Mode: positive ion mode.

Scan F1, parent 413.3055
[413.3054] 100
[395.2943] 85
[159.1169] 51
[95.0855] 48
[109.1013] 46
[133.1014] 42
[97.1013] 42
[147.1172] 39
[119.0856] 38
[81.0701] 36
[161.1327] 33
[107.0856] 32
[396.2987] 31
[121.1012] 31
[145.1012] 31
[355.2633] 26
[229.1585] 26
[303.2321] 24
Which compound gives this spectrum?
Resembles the [M+H]+ spectrum of Elemonic acid (CC(C)=CCCC(C(=O)O)C1CCC2(C)C3=C(CCC12C)C1(C)CCC(=O)C(C)(C)C1CC3, m/z 455.3520); the precursor differs by -C3H6. That gives C27H40O3 ([M+H]+). The scaffold is a hypothesis. It comes off at 4.4 min.
Annotated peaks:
- 81.0701 C6H9+
- 95.0855 C7H11+
- 107.0856 C8H11+
- 109.1013 C8H13+
- 119.0856 C9H11+
- 121.1012 C9H13+
- 133.1014 C10H13+
- 145.1012 C11H13+
- 147.1172 C11H15+
- 159.1169 C12H15+
- 161.1327 C12H17+
- 229.1585 C16H21O+
- 395.2943 C27H39O2+ (H2O lost)
- 413.3054 precursor

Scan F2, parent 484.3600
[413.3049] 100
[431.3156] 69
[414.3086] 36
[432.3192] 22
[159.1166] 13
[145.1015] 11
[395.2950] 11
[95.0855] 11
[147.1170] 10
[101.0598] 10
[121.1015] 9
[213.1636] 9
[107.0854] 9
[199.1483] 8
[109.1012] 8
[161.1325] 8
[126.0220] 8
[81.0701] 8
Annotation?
C27H50NO6+; most likely C27H46O6 as [M+NH4]+. No structure assigned. Likely class: Steroids and steroid derivatives. Confidence 0.96. It comes off at 4.4 min.
Annotated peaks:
- 81.0701 C6H9+
- 95.0855 C7H11+
- 101.0598 C5H9O2+
- 107.0854 C8H11+
- 109.1012 C8H13+
- 121.1015 C9H13+
- 145.1015 C11H13+
- 147.1170 C11H15+
- 159.1166 C12H15+
- 161.1325 C12H17+
- 199.1483 C15H19+
- 213.1636 C16H21+
- 395.2950 C27H39O2+ (H11NO4 lost)
- 413.3049 C27H41O3+ (H9NO3 lost)
- 431.3156 C27H43O4+ (2 H2O + NH3 lost)
Chance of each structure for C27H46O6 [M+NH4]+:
- CC(CCC(O)C(C)C(=O)O)C1CCC2C3C(O)CC4CC(O)CCC4(C)C3CC(O)C12C (0.13)
- CC(CCCC(C)(O)C(=O)O)C1CCC2C3C(O)CC4CC(O)CCC4(C)C3CC(O)C12C (0.11)
- CC(CCC(O)C(C)C(=O)O)C1C(O)CC2C3C(O)CC4CC(O)CCC4(C)C3CCC21C (0.03)
- none of these (0.73)

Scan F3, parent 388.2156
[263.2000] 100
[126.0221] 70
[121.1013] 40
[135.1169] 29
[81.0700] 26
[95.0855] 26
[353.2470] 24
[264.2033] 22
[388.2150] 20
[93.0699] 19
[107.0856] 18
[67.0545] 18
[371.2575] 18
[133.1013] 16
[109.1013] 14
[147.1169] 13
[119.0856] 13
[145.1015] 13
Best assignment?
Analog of FA 18:3 amide of taurine; mass difference +1.9793, +O -CH2. Formula C19H33NO5S, [M+H]+. Treat the relationship as a lead only. It comes off at 4.5 min.
Annotated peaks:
- 67.0545 C5H7+
- 81.0700 C6H9+
- 93.0699 C7H9+
- 95.0855 C7H11+
- 107.0856 C8H11+
- 109.1013 C8H13+
- 119.0856 C9H11+
- 121.1013 C9H13+
- 126.0221 C2H8NO3S+
- 133.1013 C10H13+
- 135.1169 C10H15+
- 145.1015 C11H13+
- 147.1169 C11H15+
- 263.2000 C17H27O2+
- 388.2150 precursor

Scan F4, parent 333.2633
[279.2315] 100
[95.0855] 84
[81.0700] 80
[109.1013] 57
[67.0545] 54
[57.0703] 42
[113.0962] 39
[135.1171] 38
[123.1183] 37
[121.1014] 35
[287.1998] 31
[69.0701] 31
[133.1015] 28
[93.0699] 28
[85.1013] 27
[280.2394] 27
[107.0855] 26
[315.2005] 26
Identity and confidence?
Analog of FA 18:1;O2; mass difference +18.0106, +H2O. That gives C18H37O5+. Reads as water added: a hydrated form, or a less dehydrated ion of the same compound. The formula is firmer than the structure. It comes off at 4.5 min.
Annotated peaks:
- 57.0703 C4H9+
- 67.0545 C5H7+
- 69.0701 C5H9+
- 81.0700 C6H9+
- 85.1013 C6H13+
- 93.0699 C7H9+
- 95.0855 C7H11+
- 107.0855 C8H11+
- 109.1013 C8H13+
- 113.0962 C7H13O+
- 121.1014 C9H13+
- 133.1015 C10H13+
- 135.1171 C10H15+
- 279.2315 C18H31O2+ (3 H2O lost)

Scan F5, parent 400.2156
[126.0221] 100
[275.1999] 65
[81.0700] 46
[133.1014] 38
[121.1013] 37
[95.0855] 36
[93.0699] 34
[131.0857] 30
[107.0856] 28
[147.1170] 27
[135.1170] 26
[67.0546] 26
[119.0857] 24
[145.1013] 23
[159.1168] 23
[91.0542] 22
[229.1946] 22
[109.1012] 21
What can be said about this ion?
Ion C20H34NO5S+; neutral C20H33NO5S, RDBE 5; structure open. It comes off at 4.5 min.
Annotated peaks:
- 67.0546 C5H7+
- 81.0700 C6H9+
- 91.0542 C7H7+
- 93.0699 C7H9+
- 95.0855 C7H11+
- 107.0856 C8H11+
- 109.1012 C8H13+
- 119.0857 C9H11+
- 121.1013 C9H13+
- 126.0221 C2H8NO3S+
- 131.0857 C10H11+
- 133.1014 C10H13+
- 135.1170 C10H15+
- 145.1013 C11H13+
- 147.1170 C11H15+
- 159.1168 C12H15+
- 229.1946 C17H25+
- 275.1999 C18H27O2+

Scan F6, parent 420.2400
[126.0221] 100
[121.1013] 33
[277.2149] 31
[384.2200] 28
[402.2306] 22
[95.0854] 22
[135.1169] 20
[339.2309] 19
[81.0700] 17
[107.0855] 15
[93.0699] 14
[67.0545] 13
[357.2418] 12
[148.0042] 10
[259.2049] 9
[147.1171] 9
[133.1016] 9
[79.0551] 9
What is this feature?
C20H38NO6S+; most likely C20H37NO6S as [M+H]+. No structure assigned. Confidence 0.84. It comes off at 4.5 min.
Annotated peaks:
- 67.0545 C5H7+
- 79.0551 C6H7+
- 81.0700 C6H9+
- 93.0699 C7H9+
- 95.0854 C7H11+
- 107.0855 C8H11+
- 121.1013 C9H13+
- 126.0221 C2H8NO3S+
- 133.1016 C10H13+
- 135.1169 C10H15+
- 147.1171 C11H15+
- 259.2049 C18H27O+
- 277.2149 C18H29O2+
- 384.2200 C20H34NO4S+ (2 H2O lost)
- 402.2306 C20H36NO5S+ (H2O lost)

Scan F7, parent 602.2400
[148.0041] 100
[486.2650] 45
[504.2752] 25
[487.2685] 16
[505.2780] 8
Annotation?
[M+Na]+ of C26H45NO9S2; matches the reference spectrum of CC(CCC(=O)NCCS(=O)(=O)O)C1CCC2C3CCC4CC(OS(=O)(=O)O)CCC4(C)C3CC(O)C12C. The spectrum does not separate it from CC(CCC(=O)NCCS(=O)(=O)O)C1CCC2C3C(O)CC4CC(OS(=O)(=O)O)CCC4(C)C3CCC12C. It comes off at 4.7 min.
Annotated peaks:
- 148.0041 C2H7NNaO3S+
- 504.2752 C26H43NNaO5S+ (H2O4S lost)

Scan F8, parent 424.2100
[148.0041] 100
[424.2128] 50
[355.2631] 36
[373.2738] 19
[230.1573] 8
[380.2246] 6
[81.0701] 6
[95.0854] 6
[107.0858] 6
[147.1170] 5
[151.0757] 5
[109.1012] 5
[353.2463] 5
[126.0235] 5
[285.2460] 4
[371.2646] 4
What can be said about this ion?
C20H35NNaO5S+; most likely C20H35NO5S as [M+Na]+. No structure assigned. Likely class: Fatty Acyls. Confidence 0.91. It comes off at 4.8 min.
Annotated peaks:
- 81.0701 C6H9+
- 95.0854 C7H11+
- 107.0858 C8H11+
- 109.1012 C8H13+
- 147.1170 C11H15+
- 148.0041 C2H7NNaO3S+
- 151.0757 C9H11O2+
- 230.1573 C12H24NOS+
- 380.2246 C19H35NNaO3S+ (CO2 lost)
- 424.2128 precursor

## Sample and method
Species: Mus musculus
MS platform: Q Exactive
Study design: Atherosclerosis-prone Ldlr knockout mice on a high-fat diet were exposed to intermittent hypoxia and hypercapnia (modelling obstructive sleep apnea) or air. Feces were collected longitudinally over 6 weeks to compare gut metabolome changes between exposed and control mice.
Time: age 10.5 weeks
Material: feces
Genotype: Ldlr knockout
Method: RPLC positive mode Q Exactive
Treatment: intermittent hypoxia and hypercapnia
Medium: high-fat diet
Health: obstructive sleep apnea model
Dataset: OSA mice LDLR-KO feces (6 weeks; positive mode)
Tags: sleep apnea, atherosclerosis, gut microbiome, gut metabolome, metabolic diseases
